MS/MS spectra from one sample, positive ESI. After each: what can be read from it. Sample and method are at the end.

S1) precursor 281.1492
(55.0546 : 0.10) (C4H7+) / (72.0807 : 1.00) (C4H10N+ valine immonium) / (119.0492 : 0.08) (C8H7O+ (C6H14N2O3 lost)) / (120.0809 : 0.06) / (136.0757 : 0.54) (C8H10NO+ tyrosine immonium) / (165.0547 : 0.04) (C9H9O3+ from *C(Cc1ccc(O)cc1)C(=O)O) / (182.0814 : 0.12) (C9H12NO3+ from *NC(Cc1ccc(O)cc1)C(=O)O) / (235.1440 : 0.04) (C13H19N2O2+ (CH2O2 lost)) / (281.1491 : 0.14) (C14H21N2O4+ (precursor))
Assignment: C14H20N2O4, seen as [M+H]+. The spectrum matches Val-Tyr, CC(C)C(N)C(=O)NC(Cc1ccc(O)cc1)C(=O)O (MSI level 2). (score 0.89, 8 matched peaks). Retention 1.8 min.

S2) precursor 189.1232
(55.0545 : 0.03) / (69.0698 : 0.07) (C5H9+ (C3H8N2O3 lost)) / (72.0807 : 0.08) (C4H10N+ (C4H7NO3 lost)) / (75.0552 : 0.12) (C2H7N2O+ (C6H10O2 lost)) / (86.0963 : 1.00) (C5H12N+ (C3H5NO3 lost)) / (97.1009 : 0.03) / (132.1018 : 0.29) (C6H14NO2+ (C2H3NO lost)) / (143.1178 : 0.37) (C7H15N2O+ (CH2O2 lost)) / (189.1234 : 0.02) (C8H17N2O3+ (precursor))
Assignment: Ion C8H17N2O3+, likely [M+H]+ of C8H16N2O3; structure open. Likely class: Carboxylic acids and derivatives. Estimated probability 0.97. Retention 1.8 min.
Chance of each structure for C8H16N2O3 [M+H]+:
Gly-Ile, CCC(C)C(NC(=O)CN)C(=O)O, p=0.08
Gly-Leu, CC(C)CC(NC(=O)CN)C(=O)O, p=0.08
other, p=0.84

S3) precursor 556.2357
(83.0603 : 0.10) (C4H7N2+) / (86.0963 : 0.02) / (93.0445 : 0.08) (C5H5N2+) / (110.0712 : 1.00) (C5H8N3+) / (122.0713 : 0.04) / (138.0662 : 0.02) / (150.0665 : 0.02) / (167.0923 : 0.06) (C7H11N4O+) / (195.0877 : 0.12) (C8H11N4O2+) / (292.1038 : 0.03) / (425.1422 : 0.03) / (556.2355 : 0.30) (C22H34N7O10+ (precursor))
Assignment: Ion C22H34N7O10+, likely [M+H]+ of C22H33N7O10; structure open. Likely class: Polypeptides. Estimated probability 0.99. Retention 2.2 min.
Chance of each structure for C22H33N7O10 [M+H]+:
CC(C)CC(NC(=O)C(CC(=O)O)NC(=O)C(CC(=O)O)NC(=O)CNC(=O)C(N)Cc1cnc[nH]1)C(=O)O (in silico), p=0.08
CCC(C)C(NC(=O)C(CC(=O)O)NC(=O)C(CC(=O)O)NC(=O)CNC(=O)C(N)Cc1cnc[nH]1)C(=O)O (in silico), p=0.06
other, p=0.86

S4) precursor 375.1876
(58.8934 : 0.04) / (69.0698 : 0.06) (C5H9+) / (70.0651 : 0.52) (C4H8N+) / (72.0808 : 0.09) (C4H10N+) / (74.0599 : 0.12) (C3H8NO+) / (75.0551 : 0.13) (C2H7N2O+) / (84.0444 : 0.21) (C4H6NO+) / (84.0808 : 0.14) (C5H10N+) / (84.9235 : 0.05) / (86.0963 : 1.00) (C5H12N+) / (87.0998 : 0.07) / (93.8909 : 0.05) / (102.0550 : 0.10) (C4H8NO2+) / (127.0870 : 0.06) (C6H11N2O+) / (129.1022 : 0.09) (C6H13N2O+) / (134.0443 : 0.11) (C4H8NO4+) / (143.1180 : 0.72) (C7H15N2O+) / (147.1132 : 0.08) (C6H15N2O2+) / (171.1126 : 0.24) (C8H15N2O2+) / (173.0913 : 0.06) (C7H13N2O3+) / (187.0706 : 0.11) (C7H11N2O4+ (C8H16N2O3 lost)) / (205.0820 : 0.40) (C7H13N2O5+ (C8H14N2O2 lost)) / (242.1510 : 0.10) / (357.1747 : 0.08)
Assignment: Ion C15H27N4O7+, likely [M+H]+ of C15H26N4O7; structure open. Estimated probability 0.97. Retention 2.4 min.
Chance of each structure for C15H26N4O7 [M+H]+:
CCC(C)C(NC(=O)CN)C(=O)NC(C)C(=O)NC(CC(=O)O)C(=O)O (in silico), p=0.10
other, p=0.90

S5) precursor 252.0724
(72.0807 : 0.02) / (84.0808 : 0.06) / (86.0962 : 0.02) / (99.0076 : 0.02) / (119.0354 : 0.02) / (121.0510 : 0.07) (C5H5N4+ (C4H5NO4 lost)) / (135.0666 : 0.05) (C6H7N4+ (C3H3NO4 lost)) / (136.0617 : 0.33) (C5H6N5+ (C4H4O4 lost)) / (137.0460 : 0.02) / (148.0616 : 0.13) (C6H6N5+ (C3H4O4 lost)) / (160.0618 : 0.04) (C7H6N5+ (C2H4O4 lost)) / (162.0772 : 0.78) (C7H8N5+ (C2H2O4 lost)) / (188.0564 : 0.16) (C8H6N5O+ (CH2O2 + H2O lost)) / (192.0514 : 0.29) (C7H6N5O2+ (C2H4O2 lost)) / (206.0669 : 0.11) (C8H8N5O2+ (CH2O2 lost)) / (234.0619 : 0.12) (C9H8N5O3+ (H2O lost)) / (252.0723 : 1.00) (C9H10N5O4+ (precursor))
Assignment: The ion is C9H10N5O4+. Likely class: Carboxylic acids and derivatives. Estimated probability 1.00. Retention 2.2 min.

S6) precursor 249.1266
(55.0545 : 0.12) (C4H7+ (C6H14N2O3S lost)) / (56.0497 : 0.04) (C3H6N+ (C7H15NO3S lost)) / (61.0108 : 0.02) / (72.0807 : 1.00) (C4H10N+ valine immonium) / (104.0529 : 0.07) (C4H10NS+ (C6H11NO3 lost)) / (133.0314 : 0.05) (C5H9O2S+ from *C(CCSC)C(=O)O) / (150.0582 : 0.17) (C5H12NO2S+ from *NC(CCSC)C(=O)O) / (249.1260 : 0.07) (C10H21N2O3S+ (precursor))
Assignment: Level 2: C10H20N2O3S | [M+H]+ | CSCCC(NC(=O)C(N)C(C)C)C(=O)O. Belongs to Organic acids and derivatives > Carboxylic acids and derivatives. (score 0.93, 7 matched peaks). Retention 2.0 min.

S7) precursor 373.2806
(56.0495 : 0.03) / (60.0445 : 0.03) / (62.9946 : 0.02) / (67.0544 : 0.03) / (69.0700 : 0.04) / (70.0651 : 0.31) (C4H8N+) / (72.0807 : 0.09) (C4H10N+) / (74.0600 : 0.04) (C3H8NO+) / (84.0444 : 0.03) (C4H6NO+) / (84.0807 : 0.47) (C5H10N+) / (86.0963 : 1.00) (C5H12N+) / (127.0864 : 0.05) / (129.1022 : 0.20) (C6H13N2O+) / (130.0862 : 0.26) (C6H12NO2+) / (147.1126 : 0.50) (C6H15N2O2+) / (157.0973 : 0.03) / (199.1800 : 0.11) (C11H23N2O+ (C7H14N2O3 lost)) / (203.1025 : 0.03) / (217.9008 : 0.03) / (227.1753 : 0.05) (C12H23N2O2+ (C6H14N2O2 lost)) / (236.9266 : 0.03) / (260.1966 : 0.09) (C12H26N3O3+ (C6H11NO lost)) / (373.2794 : 0.38) (C18H37N4O4+ (precursor))
Assignment: Level 2: isoleucylisoleucyllysine | C18H36N4O4 | [M+H]+ | CCC(C)C(N)C(=O)NC(C(=O)NC(CCCCN)C(=O)O)C(C)CC A positional isomer or stereoisomer could give the same spectrum. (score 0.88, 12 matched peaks). Retention 2.0 min.

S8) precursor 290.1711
(56.0496 : 0.04) (C3H6N+) / (60.0446 : 0.06) (C2H6NO+) / (67.9318 : 0.03) / (69.0699 : 0.07) (C5H9+) / (70.0652 : 0.02) / (74.0600 : 0.08) (C3H8NO+) / (75.0553 : 0.13) (C2H7N2O+) / (86.0963 : 1.00) (C5H12N+) / (87.0551 : 0.03) / (120.0655 : 0.17) (C4H10NO3+ (C8H14N2O2 lost)) / (120.0803 : 0.04) / (143.1179 : 0.77) (C7H15N2O+ (C5H9NO4 lost)) / (171.1130 : 0.19) (C8H15N2O2+ (C4H9NO3 lost)) / (173.1284 : 0.27) (C8H17N2O2+ (C4H7NO3 lost)) / (201.1232 : 0.05) (C9H17N2O3+ (C3H7NO2 lost)) / (272.1602 : 0.14) (C12H22N3O4+ (H2O lost))
Assignment: Ion C12H24N3O5+, likely [M+H]+ of C12H23N3O5; structure open. Likely class: Carboxylic acids and derivatives. Estimated probability 0.98. Retention 2.1 min.
Chance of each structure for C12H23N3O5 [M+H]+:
Leu-Ser-Ala, CC(C)CC(N)C(=O)NC(CO)C(=O)NC(C)C(=O)O, p=0.08
Ser-Leu-Ala, CC(C)CC(NC(=O)C(N)CO)C(=O)NC(C)C(=O)O, p=0.07
Gly-Leu-Thr, CC(C)CC(NC(=O)CN)C(=O)NC(C(=O)O)C(C)O, p=0.06
other, p=0.79

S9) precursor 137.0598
(56.9424 : 0.04) / (62.0847 : 0.03) / (66.8880 : 0.03) / (67.0544 : 0.04) (C5H7+ (C3H2O2 lost)) / (72.9370 : 0.07) / (74.9141 : 0.03) / (79.0541 : 0.08) (C6H7+ (C2H2O2 lost)) / (81.0697 : 0.21) (C6H9+ (C2O2 lost)) / (82.0649 : 0.04) / (90.9479 : 0.13) / (91.0663 : 0.04) / (92.0574 : 0.19) / (93.0700 : 0.05) (C7H9+ (CO2 lost)) / (94.0412 : 0.07) (C6H6O+•) / (95.0602 : 0.05) / (98.9829 : 0.04) / (107.0490 : 0.08) (C7H7O+ (CH2O lost)) / (108.9579 : 0.07) / (109.0648 : 0.16) (C7H9O+ (CO lost)) / (109.0761 : 0.07) / (110.0601 : 0.04) / (119.0492 : 0.08) (C8H7O+ (H2O lost)) / (120.0444 : 0.06) / (120.0525 : 0.06) / (121.0284 : 0.11) (C7H5O2+ (CH4 lost)) / (122.0362 : 0.10) (C7H6O2+•) / (137.0597 : 1.00) (C8H9O2+ (precursor))
Assignment: The ion is C8H9O2+. Possibly formed in the source. Estimated probability 0.97. Retention 2.2 min.

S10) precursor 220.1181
(57.0701 : 0.06) (C4H9+ (C5H9NO5 lost)) / (59.0494 : 0.05) (C3H7O+ (C6H11NO4 lost)) / (60.0445 : 0.24) / (61.0479 : 0.03) / (67.0542 : 0.05) (C5H7+ (C4H11NO5 lost)) / (69.0699 : 0.05) (C5H9+ (C4H9NO5 lost)) / (70.0287 : 0.05) (C3H4NO+ (C6H14O4 lost)) / (72.0443 : 0.14) (C3H6NO+ (C6H12O4 lost)) / (73.0284 : 0.02) (C3H5O2+ (C6H13NO3 lost)) / (85.0647 : 0.10) (C5H9O+ (C4H9NO4 lost)) / (86.0963 : 0.14) (C5H12N+ (C4H6O5 lost)) / (87.0804 : 0.03) (C5H11O+ (C4H7NO4 lost)) / (87.0995 : 0.04) / (90.0549 : 1.00) (C3H8NO2+ (C6H10O3 lost)) / (95.0491 : 0.08) (C6H7O+ (C3H11NO4 lost)) / (98.0235 : 0.12) (C4H4NO2+ (C5H14O3 lost)) / (103.0753 : 0.09) (C5H11O2+ from *C(O)C(C)(C)CO) / (116.0342 : 0.14) (C4H6NO3+ from *C(=O)NCCC(=O)O) / (124.0756 : 0.15) (C7H10NO+ (C2H8O4 lost)) / (132.1019 : 0.09) / (133.1057 : 0.04) / (142.0864 : 0.06) (C7H12NO2+ (C2H6O3 lost)) / (173.1287 : 0.03) / (174.1321 : 0.03) / (184.0968 : 0.17) (C9H14NO3+ (2 H2O lost)) / (202.1073 : 0.30) (C9H16NO4+ (H2O lost)) / (220.1177 : 0.43) (C9H18NO5+ (precursor))
Assignment: [M+H]+ of pantothenic acid (C9H17NO5); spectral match. CC(C)(CO)C(O)C(=O)NCCC(=O)O. Retention 1.9 min.

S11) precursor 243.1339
(56.0497 : 0.04) (C3H6N+ (C8H13NO4 lost)) / (69.0700 : 0.08) (C5H9+ (C6H10N2O4 lost)) / (70.0651 : 0.06) (C4H8N+ (C7H11NO4 lost)) / (83.0604 : 0.08) / (84.0443 : 0.92) (C4H6NO+ (C7H13NO3 lost)) / (84.0804 : 0.02) (C5H10N+ (C6H9NO4 lost)) / (86.0963 : 1.00) (C5H12N+ (C6H7NO4 lost)) / (129.0658 : 0.16) (C5H9N2O2+ (C6H10O2 lost)) / (132.1019 : 0.30) (C6H14NO2+ (C5H5NO2 lost)) / (141.0657 : 0.02) / (197.1284 : 0.57) (C10H17N2O2+ (CH2O2 lost)) / (243.1331 : 0.12) (C11H19N2O4+ (precursor))
Assignment: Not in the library, but it fragments like Pyroglutamylvaline (CC(C)C(NC(=O)C1CCC(=O)N1)C(=O)O) offset by +14.0157 = +CH2. So [M+H]+ of C11H18N2O4. Suggests one more CH2 (methylated form or homolog). The scaffold is a hypothesis. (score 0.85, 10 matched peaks). Retention 2.1 min.

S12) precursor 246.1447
(69.0699 : 0.32) (C5H9+ (C5H11N3O4 lost)) / (70.0288 : 0.04) (C3H4NO+ (C7H16N2O3 lost)) / (72.0807 : 0.05) (C4H10N+ (C6H10N2O4 lost)) / (73.0393 : 0.02) / (73.0648 : 0.02) / (85.0395 : 0.10) (C3H5N2O+ (C7H15NO3 lost)) / (86.0963 : 1.00) (C5H12N+ (C5H8N2O4 lost)) / (87.0552 : 0.40) (C3H7N2O+ (C7H13NO3 lost)) / (91.0689 : 0.02) / (96.0808 : 0.05) (C6H10N+ (C4H10N2O4 lost)) / (98.0237 : 0.13) (C4H4NO2+ (C6H16N2O2 lost)) / (110.0236 : 0.29) (C5H4NO2+ (C5H16N2O2 lost)) / (113.1074 : 0.17) (C6H13N2+ (C4H7NO4 lost)) / (124.0396 : 0.10) (C6H6NO2+ (C4H14N2O2 lost)) / (132.1019 : 0.12) (C6H14NO2+ (C4H6N2O2 lost)) / (141.1021 : 0.46) (C7H13N2O+ (C3H7NO3 lost)) / (143.1178 : 0.70) (C7H15N2O+ (C3H5NO3 lost)) / (155.1179 : 0.06) (C8H15N2O+ (C2H5NO3 lost)) / (166.0861 : 0.44) (C9H12NO2+ (CH8N2O2 lost)) / (169.0962 : 0.03) / (171.1125 : 0.20) (C8H15N2O2+ (C2H5NO2 lost)) / (183.1128 : 0.06) (C9H15N2O2+ (CH5NO2 lost)) / (187.1075 : 0.28) (C8H15N2O3+ (C2H5NO lost)) / (200.1397 : 0.19) (C9H18N3O2+ (CH2O2 lost)) / (212.0914 : 0.53) / (228.1338 : 0.02) / (229.1182 : 0.36) (C10H17N2O4+ (NH3 lost)) / (246.1442 : 0.07) (C10H20N3O4+ (precursor))
Assignment: Ion C10H20N3O4+, likely [M+H]+ of C10H19N3O4; structure open. Likely class: Carboxylic acids and derivatives. Estimated probability 0.99. Retention 1.8 min.

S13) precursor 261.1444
(56.0497 : 0.07) (C3H6N+) / (69.0698 : 0.06) (C5H9+ (C6H12N2O5 lost)) / (70.0651 : 0.03) / (72.0807 : 0.03) / (78.0508 : 0.03) / (83.0602 : 0.31) (C4H7N2+ (C7H14O5 lost)) / (84.0444 : 1.00) (C4H6NO+ (C7H15NO4 lost)) / (84.0809 : 0.06) (C5H10N+ (C6H11NO5 lost)) / (85.0476 : 0.15) / (86.0963 : 0.90) (C5H12N+ (C6H9NO5 lost)) / (87.0998 : 0.10) / (91.0689 : 0.03) / (101.0708 : 0.04) (C4H9N2O+ (C7H12O4 lost)) / (102.0549 : 0.08) (C4H8NO2+ (C7H13NO3 lost)) / (107.0500 : 0.02) / (117.1110 : 0.02) / (129.0657 : 0.19) (C5H9N2O2+ (C6H12O3 lost)) / (132.1019 : 0.33) (C6H14NO2+ (C5H7NO3 lost)) / (133.1051 : 0.04) / (141.0657 : 0.02) / (196.1443 : 0.03) / (197.1285 : 0.51) (C10H17N2O2+ (CH2O2 + H2O lost)) / (198.1317 : 0.15) / (225.1228 : 0.03) / (242.1490 : 0.19) / (243.1333 : 0.38) (C11H19N2O4+ (H2O lost)) / (243.1536 : 0.19) / (244.1366 : 0.13)
Assignment: Ion C11H21N2O5+, likely [M+H]+ of C11H20N2O5; structure open. Likely class: Carboxylic acids and derivatives. Estimated probability 1.00. Retention 1.9 min.
Chance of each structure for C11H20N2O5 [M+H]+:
glutamylisoleucine, CCC(C)C(NC(=O)C(N)CCC(=O)O)C(=O)O, p=0.43
Glu-Leu, CC(C)CC(NC(=O)C(N)CCC(=O)O)C(=O)O, p=0.03
gamma-Glu-Ile, CCC(C)C(NC(=O)CCC(N)C(=O)O)C(=O)O, p=0.03
other, p=0.51

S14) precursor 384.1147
(57.0338 : 0.03) / (136.0618 : 0.16) (C5H6N5+ protonated adenine) / (148.0616 : 0.06) (C6H6N5+) / (162.0773 : 0.32) (C7H8N5+) / (188.0564 : 0.11) (C8H6N5O+ (C6H12O7 lost)) / (192.0514 : 0.18) (C7H6N5O2+ (C7H12O6 lost)) / (206.0671 : 0.07) (C8H8N5O2+ (C6H10O6 lost)) / (234.0618 : 0.11) (C9H8N5O3+ (C5H10O5 lost)) / (252.0723 : 1.00) (C9H10N5O4+ from *n1cnc2c(NC(CC(=O)O)C(=O)O)ncnc21) / (384.1142 : 0.30) (C14H18N5O8+ (precursor))
Assignment: [M+H]+, C14H17N5O8, C1(CO)OC(n2cnc3c(NC(CC(=O)O)C(=O)O)ncnc32)C(O)C1O, S-N6-succinyladenosine [level 2]. Belongs to Nucleosides, nucleotides, and analogues > Purine nucleosides. Retention 2.2 min.

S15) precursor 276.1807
(60.0445 : 0.04) / (60.0809 : 0.20) (C3H10N+) / (69.0699 : 0.38) (C5H9+) / (70.0653 : 0.04) (C4H8N+) / (72.0808 : 0.05) (C4H10N+) / (73.0645 : 0.04) (C4H9O+) / (84.0809 : 0.05) (C5H10N+ (C8H16O5 lost)) / (85.0283 : 1.00) (C4H5O2+ (C9H21NO3 lost)) / (86.0963 : 0.11) (C5H12N+ (C8H14O5 lost)) / (97.0648 : 0.10) (C6H9O+ (C7H17NO4 lost)) / (115.0753 : 0.29) (C6H11O2+ (C7H15NO3 lost)) / (132.1031 : 0.04) / (140.0141 : 0.04) / (144.1017 : 0.04) (C7H14NO2+ (C6H12O3 lost)) / (154.1505 : 0.04) / (180.8885 : 0.05) / (199.0965 : 0.04) / (226.8934 : 0.10) / (256.8390 : 0.04) / (276.1802 : 0.59) (C13H26NO5+ (precursor))
Assignment: Fragments are those of a acylcarnitine. Mass fits CAR 6:0;O, C13H25NO5, as [M+H]+. Retention 1.9 min.

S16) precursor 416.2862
(55.0547 : 0.03) / (69.0698 : 0.08) (C5H9+) / (69.9982 : 0.03) / (70.0651 : 0.12) (C4H8N+) / (72.0807 : 0.36) (C4H10N+) / (84.0807 : 0.36) (C5H10N+) / (86.0964 : 1.00) (C5H12N+) / (91.0630 : 0.06) / (110.0714 : 0.05) (C5H8N3+) / (129.1022 : 0.54) (C6H13N2O+) / (130.0863 : 0.26) (C6H12NO2+) / (143.1181 : 0.06) (C7H15N2O+) / (147.1128 : 0.30) (C6H15N2O2+) / (157.0966 : 0.09) (C7H13N2O2+) / (249.7894 : 0.04) / (260.1968 : 0.14) (C12H26N3O3+ (C7H12N2O2 lost)) / (289.9857 : 0.03) / (416.2863 : 0.82) (C19H38N5O5+ (precursor))
Assignment: Ion C19H38N5O5+, likely [M+H]+ of C19H37N5O5; structure open. Estimated probability 0.99. Retention 2.1 min.

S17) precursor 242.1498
(56.0497 : 0.06) (C3H6N+ (C8H14N2O3 lost)) / (70.0651 : 0.06) (C4H8N+ (C7H12N2O3 lost)) / (83.0603 : 1.00) (C4H7N2+ (C7H13NO3 lost)) / (84.0807 : 0.03) / (86.0966 : 0.05) (C5H12N+ (C6H8N2O3 lost)) / (196.1439 : 0.14) (C10H18N3O+ (CH2O2 lost)) / (201.2237 : 0.03) / (208.2603 : 0.03) / (242.1495 : 0.55) (C11H20N3O3+ (precursor))
Assignment: The ion is C11H20N3O3+. Likely class: Carboxylic acids and derivatives. Estimated probability 0.99. Retention 1.8 min.

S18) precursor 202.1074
(55.0180 : 0.06) (C3H3O+ (C6H13NO3 lost)) / (57.0700 : 0.12) (C4H9+ (C5H7NO4 lost)) / (67.0542 : 0.10) (C5H7+ (C4H9NO4 lost)) / (69.0698 : 0.15) (C5H9+ (C4H7NO4 lost)) / (72.0443 : 0.16) (C3H6NO+ (C6H10O3 lost)) / (73.0284 : 0.12) (C3H5O2+ (C6H11NO2 lost)) / (84.0807 : 0.10) (C5H10N+ (C4H6O4 lost)) / (85.0649 : 0.18) (C5H9O+ (C4H7NO3 lost)) / (86.0962 : 0.41) (C5H12N+ (C4H4O4 lost)) / (87.0998 : 0.06) / (95.0492 : 0.12) (C6H7O+ (C3H9NO3 lost)) / (98.0235 : 0.26) (C4H4NO2+ (C5H12O2 lost)) / (100.0392 : 0.16) (C4H6NO2+ (C5H10O2 lost)) / (104.1335 : 0.06) / (113.0596 : 0.12) (C6H9O2+ (C3H7NO2 lost)) / (116.0341 : 0.32) (C4H6NO3+ (C5H10O lost)) / (124.0755 : 0.33) (C7H10NO+ (C2H6O3 lost)) / (133.9585 : 0.11) / (142.0860 : 0.25) (C7H12NO2+ (C2H4O2 lost)) / (156.1015 : 0.09) (C8H14NO2+ (CH2O2 lost)) / (156.9751 : 0.18) / (160.0604 : 0.08) (C6H10NO4+ (C3H6 lost)) / (160.0957 : 0.07) (C7H14NO3+ (C2H2O lost)) / (164.9223 : 0.06) / (171.8145 : 0.07) / (178.9565 : 0.08) / (184.0971 : 0.31) (C9H14NO3+ (H2O lost)) / (202.1071 : 1.00) (C9H16NO4+ (precursor))
Assignment: The ion is C9H16NO4+. Estimated probability 1.00. Retention 2.4 min.

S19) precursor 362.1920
(56.0498 : 0.05) (C3H6N+) / (69.0699 : 0.07) (C5H9+) / (70.0651 : 0.46) (C4H8N+) / (74.0600 : 0.13) (C3H8NO+) / (84.0442 : 0.22) (C4H6NO+) / (84.0805 : 0.06) (C5H10N+) / (86.0963 : 1.00) (C5H12N+) / (88.0393 : 0.04) (C3H6NO2+) / (102.0549 : 0.16) (C4H8NO2+) / (110.0714 : 0.09) (C5H8N3+) / (120.0656 : 0.25) (C4H10NO3+) / (129.0658 : 0.10) (C5H9N2O2+) / (187.1441 : 0.05) (C9H19N2O2+ (C6H9NO5 lost)) / (197.1282 : 0.10) (C10H17N2O2+ (C5H11NO5 lost)) / (199.9202 : 0.05) / (201.1238 : 0.09) (C9H17N2O3+ (C6H11NO4 lost)) / (213.0881 : 0.05) / (215.1387 : 0.30) (C10H19N2O3+ (C5H9NO4 lost)) / (231.0970 : 0.04) (C9H15N2O5+ (C6H13NO2 lost)) / (243.1337 : 0.09) (C11H19N2O4+ (C4H9NO3 lost)) / (273.9835 : 0.05) / (326.1706 : 0.05) (C15H24N3O5+ (2 H2O lost)) / (344.1859 : 0.04)
Assignment: Ion C15H28N3O7+, likely [M+H]+ of C15H27N3O7; structure open. Likely class: Polypeptides. Estimated probability 0.98. Retention 1.9 min.
Chance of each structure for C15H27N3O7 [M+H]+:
Ile-Glu-Thr, CCC(C)C(N)C(=O)NC(CCC(=O)O)C(=O)NC(C(=O)O)C(C)O, p=0.25
Leu-Glu-Thr, CC(C)CC(N)C(=O)NC(CCC(=O)O)C(=O)NC(C(=O)O)C(C)O, p=0.05
other, p=0.70

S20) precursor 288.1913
(69.0698 : 0.07) (C5H9+) / (70.0652 : 0.05) (C4H8N+) / (72.0807 : 0.42) (C4H10N+) / (84.0809 : 0.02) / (86.0963 : 1.00) (C5H12N+) / (175.1072 : 0.10) (C7H15N2O3+ (C6H11NO lost)) / (185.1647 : 0.38) (C10H21N2O+ (C3H5NO3 lost)) / (193.8990 : 0.02) / (213.1599 : 0.20) (C11H21N2O2+ (C2H5NO2 lost)) / (276.0889 : 0.02)
Assignment: Ion C13H26N3O4+, likely [M+H]+ of C13H25N3O4; structure open. Likely class: Polypeptides. Estimated probability 1.00. Retention 2.3 min.
Chance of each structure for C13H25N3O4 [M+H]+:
Ile-Val-Gly, CCC(C)C(N)C(=O)NC(C(=O)NCC(=O)O)C(C)C, p=0.43
Val-Ile-Gly, CCC(C)C(NC(=O)C(N)C(C)C)C(=O)NCC(=O)O, p=0.04
other, p=0.53

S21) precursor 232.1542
(60.0809 : 0.09) (C3H10N+ (C8H12O4 lost)) / (85.0283 : 1.00) (C4H5O2+ (C7H17NO2 lost)) / (144.1019 : 0.02) (C7H14NO2+ (C4H8O2 lost)) / (173.0807 : 0.11) (C8H13O4+ (C3H9N lost)) / (232.1541 : 0.34) (C11H22NO4+ (precursor))
Assignment: [M]+ of CAR 4:0, C11H22NO4; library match, given at the level the spectrum supports. Belongs to acylcarnitine. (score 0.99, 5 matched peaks). Retention 2.3 min.

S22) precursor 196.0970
(89.0596 : 0.05) / (119.0491 : 0.28) (C8H7O+ (C2H7NO2 lost)) / (136.0757 : 1.00) (C8H10NO+ tyrosine immonium) / (137.0597 : 0.48) (C8H9O2+ (C2H5NO lost)) / (147.0439 : 0.10) (C9H7O2+ (CH7NO lost)) / (179.0701 : 0.20) (C10H11O3+ (NH3 lost)) / (196.0975 : 0.06) (C10H14NO3+ (precursor))
Assignment: Tyrosine methyl ester, C10H13NO3, [M+H]+, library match (level 2). SMILES COC(=O)C(N)Cc1ccc(O)cc1. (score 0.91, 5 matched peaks). Retention 2.0 min.

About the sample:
Species: Mus musculus
Acquired on: Q Exactive
Study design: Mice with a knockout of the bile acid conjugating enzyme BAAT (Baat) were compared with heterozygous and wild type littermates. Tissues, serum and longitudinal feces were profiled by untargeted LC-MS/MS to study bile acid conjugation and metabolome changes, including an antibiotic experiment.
This injection: material: ileum; extract: 70% methanol
Data set: BAAT knockout mouse metabolome
Accession: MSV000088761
